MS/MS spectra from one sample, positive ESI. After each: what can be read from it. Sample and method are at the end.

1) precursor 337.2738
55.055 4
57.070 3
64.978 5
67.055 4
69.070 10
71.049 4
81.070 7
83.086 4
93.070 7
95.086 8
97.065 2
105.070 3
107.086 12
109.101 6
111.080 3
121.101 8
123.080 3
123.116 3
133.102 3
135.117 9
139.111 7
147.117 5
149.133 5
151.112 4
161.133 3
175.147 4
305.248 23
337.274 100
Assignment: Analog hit: FA 18:1;O methyl ester | [M+H-H2O]+ | delta +42.0106 | +C2H2O. (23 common, 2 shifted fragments) That gives C21H37O3+. The scaffold is a hypothesis. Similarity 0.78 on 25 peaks. tR 536 s.
Assigned peaks: 55.055 C4H7+ | 57.070 C4H9+ | 67.055 C5H7+ | 69.070 C5H9+ | 81.070 C6H9+ | 83.086 C6H11+ | 93.070 C7H9+ | 95.086 C7H11+ | 97.065 C6H9O+ | 105.070 C8H9+ | 107.086 C8H11+ | 109.101 C8H13+ | 111.080 C7H11O+ | 121.101 C9H13+ | 123.080 C8H11O+ | 123.116 C9H15+ | 133.102 C10H13+ | 135.117 C10H15+ | 139.111 C9H15O+ | 147.117 C11H15+ | 149.133 C11H17+ | 151.112 C10H15O+ | 161.133 C12H17+ | 175.147 C13H19+ | 305.248 C20H33O2+ | 337.274 C21H37O3+ (precursor)

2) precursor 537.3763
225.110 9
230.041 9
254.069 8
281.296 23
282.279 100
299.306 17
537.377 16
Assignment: No annotation. tR 548 s.

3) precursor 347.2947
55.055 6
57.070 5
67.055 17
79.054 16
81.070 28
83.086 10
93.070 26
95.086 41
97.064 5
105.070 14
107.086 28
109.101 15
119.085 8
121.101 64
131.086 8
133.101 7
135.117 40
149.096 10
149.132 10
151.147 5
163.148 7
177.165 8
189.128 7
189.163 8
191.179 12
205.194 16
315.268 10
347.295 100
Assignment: The ion is C23H39O2+. (p = 0.99). tR 550 s.
Assigned peaks: 55.055 C4H7+ | 57.070 C4H9+ | 67.055 C5H7+ | 79.054 C6H7+ | 81.070 C6H9+ | 83.086 C6H11+ | 93.070 C7H9+ | 95.086 C7H11+ | 97.064 C6H9O+ | 105.070 C8H9+ | 107.086 C8H11+ | 109.101 C8H13+ | 119.085 C9H11+ | 121.101 C9H13+ | 131.086 C10H11+ | 133.101 C10H13+ | 135.117 C10H15+ | 149.096 C10H13O+ | 149.132 C11H17+ | 151.147 C11H19+ | 163.148 C12H19+ | 177.165 C13H21+ | 189.128 C13H17O+ | 189.163 C14H21+ | 191.179 C14H23+ | 205.194 C15H25+ | 315.268 C22H35O+ | 347.295 C23H39O2+ (precursor)

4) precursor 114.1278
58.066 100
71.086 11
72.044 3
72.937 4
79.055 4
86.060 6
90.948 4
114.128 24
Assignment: The ion is C7H16N+. (p = 0.97). tR 555 s.
Assigned peaks: 58.066 C3H8N+ | 71.086 C5H11+ | 114.128 C7H16N+ (precursor)

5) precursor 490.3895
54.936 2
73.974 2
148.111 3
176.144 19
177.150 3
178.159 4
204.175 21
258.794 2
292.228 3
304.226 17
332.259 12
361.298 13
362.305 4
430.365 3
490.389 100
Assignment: Ion formula probably C30H52NO4+. (p = 0.78). tR 562 s.
Assigned peaks: 148.111 C10H14N+ | 176.144 C12H18N+ | 178.159 C12H20N+ | 204.175 C14H22N+ | 304.226 C19H30NO2+ | 332.259 C21H34NO2+ | 361.298 C23H39NO2+• | 362.305 C23H40NO2+ | 490.389 C30H52NO4+ (precursor)

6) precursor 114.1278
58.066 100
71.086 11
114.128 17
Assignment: The ion is C7H16N+. (p = 0.97). tR 577 s.
Assigned peaks: 58.066 C3H8N+ | 71.086 C5H11+ | 114.128 C7H16N+ (precursor)

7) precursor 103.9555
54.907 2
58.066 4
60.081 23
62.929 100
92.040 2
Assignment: No confident match or formula. tR 611 s.

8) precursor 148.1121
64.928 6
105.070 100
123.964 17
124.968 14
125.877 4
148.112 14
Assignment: The ion is C10H14N+. (p = 0.99). tR 629 s.
Assigned peaks: 105.070 C8H9+ | 148.112 C10H14N+ (precursor)

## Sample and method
Source given for the study: environmental samples
Acquired on: Q Exactive
Method: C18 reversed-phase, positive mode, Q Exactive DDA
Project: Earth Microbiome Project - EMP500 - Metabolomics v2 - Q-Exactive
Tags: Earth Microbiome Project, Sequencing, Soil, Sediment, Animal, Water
